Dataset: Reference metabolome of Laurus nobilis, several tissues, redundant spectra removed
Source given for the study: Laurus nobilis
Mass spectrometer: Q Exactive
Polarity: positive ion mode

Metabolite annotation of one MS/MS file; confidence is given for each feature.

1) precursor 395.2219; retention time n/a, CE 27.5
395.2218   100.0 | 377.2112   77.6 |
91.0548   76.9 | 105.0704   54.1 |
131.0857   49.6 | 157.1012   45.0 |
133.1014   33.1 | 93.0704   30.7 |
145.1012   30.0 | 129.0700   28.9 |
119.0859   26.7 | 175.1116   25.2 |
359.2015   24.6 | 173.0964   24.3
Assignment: Composition C25H31O4+; not identified further. Estimated probability 0.98.
Annotated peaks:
  91.0548 C7H7+
  93.0704 C7H9+
  105.0704 C8H9+
  119.0859 C9H11+
  129.0700 C10H9+
  131.0857 C10H11+
  133.1014 C10H13+
  145.1012 C11H13+
  157.1012 C12H13+
  173.0964 C12H13O+
  175.1116 C12H15O+
  359.2015 C25H27O2+ (2 H2O lost)
  377.2112 C25H29O3+ (H2O lost)
  395.2218 C25H31O4+ precursor

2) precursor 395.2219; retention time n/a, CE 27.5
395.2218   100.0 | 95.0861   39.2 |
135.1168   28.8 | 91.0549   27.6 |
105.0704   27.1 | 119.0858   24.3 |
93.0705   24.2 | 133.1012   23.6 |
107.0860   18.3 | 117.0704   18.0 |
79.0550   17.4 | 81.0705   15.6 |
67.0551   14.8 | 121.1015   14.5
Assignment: Composition C25H31O4+; not identified further. Estimated probability 1.00.
Annotated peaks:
  67.0551 C5H7+
  79.0550 C6H7+
  81.0705 C6H9+
  91.0549 C7H7+
  93.0705 C7H9+
  95.0861 C7H11+
  105.0704 C8H9+
  107.0860 C8H11+
  117.0704 C9H9+
  119.0858 C9H11+
  121.1015 C9H13+
  133.1012 C10H13+
  135.1168 C10H15+
  395.2218 C25H31O4+ precursor

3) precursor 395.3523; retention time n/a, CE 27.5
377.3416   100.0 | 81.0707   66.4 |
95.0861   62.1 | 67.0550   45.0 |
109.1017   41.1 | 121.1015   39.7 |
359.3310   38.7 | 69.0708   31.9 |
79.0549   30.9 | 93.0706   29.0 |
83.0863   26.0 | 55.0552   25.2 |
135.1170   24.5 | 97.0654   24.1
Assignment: Composition C25H47O3+; not identified further. Likely class: Fatty Acyls. Estimated probability 1.00.
Annotated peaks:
  55.0552 C4H7+
  67.0550 C5H7+
  69.0708 C5H9+
  79.0549 C6H7+
  81.0707 C6H9+
  83.0863 C6H11+
  93.0706 C7H9+
  95.0861 C7H11+
  97.0654 C6H9O+
  109.1017 C8H13+
  121.1015 C9H13+
  135.1170 C10H15+
  359.3310 C25H43O+ (2 H2O lost)
  377.3416 C25H45O2+ (H2O lost)

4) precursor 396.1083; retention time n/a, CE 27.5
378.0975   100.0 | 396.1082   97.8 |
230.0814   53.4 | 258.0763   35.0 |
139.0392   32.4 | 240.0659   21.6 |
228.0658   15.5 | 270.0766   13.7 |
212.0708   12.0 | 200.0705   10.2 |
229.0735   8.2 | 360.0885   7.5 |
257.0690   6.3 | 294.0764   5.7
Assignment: Likely formula C21H17NO7 ([M+H]+, ion C21H18NO7+). Estimated probability 0.85.
Annotated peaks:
  139.0392 C7H7O3+
  200.0705 C12H10NO2+
  212.0708 C13H10NO2+
  228.0658 C13H10NO3+
  230.0814 C13H12NO3+
  240.0659 C14H10NO3+
  258.0763 C14H12NO4+
  270.0766 C15H12NO4+
  294.0764 C17H12NO4+
  360.0885 C21H14NO5+ (2 H2O lost)
  378.0975 C21H16NO6+ (H2O lost)
  396.1082 C21H18NO7+ precursor

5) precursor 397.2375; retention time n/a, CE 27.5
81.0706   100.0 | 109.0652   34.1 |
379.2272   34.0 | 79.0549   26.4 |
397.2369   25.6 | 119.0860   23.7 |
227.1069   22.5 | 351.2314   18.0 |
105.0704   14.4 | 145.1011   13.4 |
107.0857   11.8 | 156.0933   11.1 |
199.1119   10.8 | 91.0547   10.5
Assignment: Composition C25H33O4+; not identified further. Estimated probability 1.00.
Annotated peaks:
  79.0549 C6H7+
  81.0706 C6H9+
  91.0547 C7H7+
  105.0704 C8H9+
  107.0857 C8H11+
  109.0652 C7H9O+
  119.0860 C9H11+
  145.1011 C11H13+
  156.0933 C12H12+•
  199.1119 C14H15O+
  227.1069 C15H15O2+
  379.2272 C25H31O3+ (H2O lost)
  397.2369 C25H33O4+ precursor

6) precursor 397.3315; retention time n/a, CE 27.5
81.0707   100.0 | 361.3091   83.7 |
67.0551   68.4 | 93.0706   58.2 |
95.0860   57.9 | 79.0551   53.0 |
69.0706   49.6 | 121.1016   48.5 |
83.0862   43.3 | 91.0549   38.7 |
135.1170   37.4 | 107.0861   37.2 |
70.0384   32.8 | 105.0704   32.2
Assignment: Composition C24H45O4+; not identified further. Estimated probability 0.97.
Annotated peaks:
  67.0551 C5H7+
  69.0706 C5H9+
  79.0551 C6H7+
  81.0707 C6H9+
  83.0862 C6H11+
  91.0549 C7H7+
  93.0706 C7H9+
  95.0860 C7H11+
  105.0704 C8H9+
  107.0861 C8H11+
  121.1016 C9H13+
  135.1170 C10H15+

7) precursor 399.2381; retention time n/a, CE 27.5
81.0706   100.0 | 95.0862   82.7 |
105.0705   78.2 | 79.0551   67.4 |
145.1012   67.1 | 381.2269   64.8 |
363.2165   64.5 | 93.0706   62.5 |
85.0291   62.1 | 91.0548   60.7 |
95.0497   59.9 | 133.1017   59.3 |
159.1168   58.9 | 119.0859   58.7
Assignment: Composition C21H35O7+; not identified further. Estimated probability 0.99.
Annotated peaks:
  79.0551 C6H7+
  81.0706 C6H9+
  85.0291 C4H5O2+
  91.0548 C7H7+
  93.0706 C7H9+
  95.0497 C6H7O+
  95.0862 C7H11+
  105.0705 C8H9+
  119.0859 C9H11+
  133.1017 C10H13+
  145.1012 C11H13+
  159.1168 C12H15+
  363.2165 C21H31O5+ (2 H2O lost)

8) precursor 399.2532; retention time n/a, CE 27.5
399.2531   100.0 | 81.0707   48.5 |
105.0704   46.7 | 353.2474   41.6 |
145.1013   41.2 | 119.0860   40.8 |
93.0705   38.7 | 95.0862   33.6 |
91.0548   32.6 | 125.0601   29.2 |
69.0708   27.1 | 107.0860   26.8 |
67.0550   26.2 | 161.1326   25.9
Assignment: Composition C25H35O4+; not identified further. Estimated probability 1.00.
Annotated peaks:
  67.0550 C5H7+
  69.0708 C5H9+
  81.0707 C6H9+
  91.0548 C7H7+
  93.0705 C7H9+
  95.0862 C7H11+
  105.0704 C8H9+
  107.0860 C8H11+
  119.0860 C9H11+
  125.0601 C7H9O2+
  145.1013 C11H13+
  161.1326 C12H17+
  353.2474 C24H33O2+ (CH2O2 lost)
  399.2531 C25H35O4+ precursor
